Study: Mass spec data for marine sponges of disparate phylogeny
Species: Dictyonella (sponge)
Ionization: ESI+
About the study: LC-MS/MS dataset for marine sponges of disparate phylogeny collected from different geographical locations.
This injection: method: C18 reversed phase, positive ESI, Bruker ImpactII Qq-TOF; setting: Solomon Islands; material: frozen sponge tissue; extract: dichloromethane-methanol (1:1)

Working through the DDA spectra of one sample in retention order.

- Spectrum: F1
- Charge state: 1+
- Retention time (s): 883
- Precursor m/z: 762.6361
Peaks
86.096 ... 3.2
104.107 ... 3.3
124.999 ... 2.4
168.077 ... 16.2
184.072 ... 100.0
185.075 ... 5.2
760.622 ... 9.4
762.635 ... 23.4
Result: ether phosphatidylcholine; PC O-35:0; C43H88NO7P; [M+H]+. Sum composition; the individual chains are not resolved.
Assigned peaks: 168.077 C5H15NO3P+; 762.635 precursor

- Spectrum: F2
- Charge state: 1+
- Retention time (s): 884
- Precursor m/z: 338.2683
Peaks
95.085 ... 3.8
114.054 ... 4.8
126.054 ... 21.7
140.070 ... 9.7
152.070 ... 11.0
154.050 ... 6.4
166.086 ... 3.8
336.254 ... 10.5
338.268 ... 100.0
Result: [M+H]+ of C20H35NO3; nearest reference C(CC)CCCCCCCCCCC(=O)c1c(O)c(C)n(C)c1O, or a close isomer. Chain isomers are possible.
Assigned peaks: 95.085 C7H11+; 114.054 C5H8NO2+; 126.054 C6H8NO2+; 140.070 C7H10NO2+ loss of C13H26O; 152.070 C8H10NO2+ loss of C12H26O; 154.050 C7H8NO3+ loss of C13H28; 166.086 C9H12NO2+ loss of C11H24O; 338.268 precursor

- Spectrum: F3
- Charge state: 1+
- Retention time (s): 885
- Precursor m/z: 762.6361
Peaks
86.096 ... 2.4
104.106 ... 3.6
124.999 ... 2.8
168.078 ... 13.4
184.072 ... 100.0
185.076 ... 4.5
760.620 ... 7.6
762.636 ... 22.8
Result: ether phosphatidylcholine; PC O-35:0; C43H88NO7P; [M+H]+.
Assigned peaks: 168.078 C5H15NO3P+; 762.636 precursor

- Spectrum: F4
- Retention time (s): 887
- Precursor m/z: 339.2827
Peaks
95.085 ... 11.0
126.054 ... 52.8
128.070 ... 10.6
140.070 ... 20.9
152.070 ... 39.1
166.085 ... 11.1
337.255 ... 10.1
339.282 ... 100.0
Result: Unknown.

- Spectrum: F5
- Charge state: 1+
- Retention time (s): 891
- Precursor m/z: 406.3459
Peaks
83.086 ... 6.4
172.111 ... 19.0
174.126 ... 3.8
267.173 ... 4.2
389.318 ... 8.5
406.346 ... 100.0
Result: Precursor ion composition C29H44N+; no structure assigned.
Assigned peaks: 83.086 C6H11+; 172.111 C12H14N+; 174.126 C12H16N+; 389.318 C29H41+ loss of NH3; 406.346 precursor

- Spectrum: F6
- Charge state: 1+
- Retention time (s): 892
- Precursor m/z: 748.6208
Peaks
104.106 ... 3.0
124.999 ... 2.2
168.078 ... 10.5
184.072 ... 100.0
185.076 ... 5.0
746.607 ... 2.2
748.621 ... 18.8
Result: [M+H]+ of PC O-34:0, C42H86NO7P (rule-based lipid annotation). Sum composition; the individual chains are not resolved.
Assigned peaks: 168.078 C5H15NO3P+; 748.621 precursor

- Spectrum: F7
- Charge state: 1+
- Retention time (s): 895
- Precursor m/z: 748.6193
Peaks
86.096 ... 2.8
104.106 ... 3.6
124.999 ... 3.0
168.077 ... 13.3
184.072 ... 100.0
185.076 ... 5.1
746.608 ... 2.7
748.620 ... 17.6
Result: Lipid: PC O-34:0 (C42H86NO7P, [M+H]+). Sum composition; the individual chains are not resolved.
Assigned peaks: 168.077 C5H15NO3P+; 748.620 precursor

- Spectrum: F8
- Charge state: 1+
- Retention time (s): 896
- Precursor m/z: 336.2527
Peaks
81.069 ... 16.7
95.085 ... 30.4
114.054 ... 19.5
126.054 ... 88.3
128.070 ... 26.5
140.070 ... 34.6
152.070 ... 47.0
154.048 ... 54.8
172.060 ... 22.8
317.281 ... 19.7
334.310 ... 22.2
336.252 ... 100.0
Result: The ion is C20H34NO3+.
Assigned peaks: 81.069 C6H9+; 95.085 C7H11+; 114.054 C5H8NO2+; 126.054 C6H8NO2+; 128.070 C6H10NO2+; 140.070 C7H10NO2+ loss of C13H24O; 152.070 C8H10NO2+ loss of C12H24O; 336.252 precursor
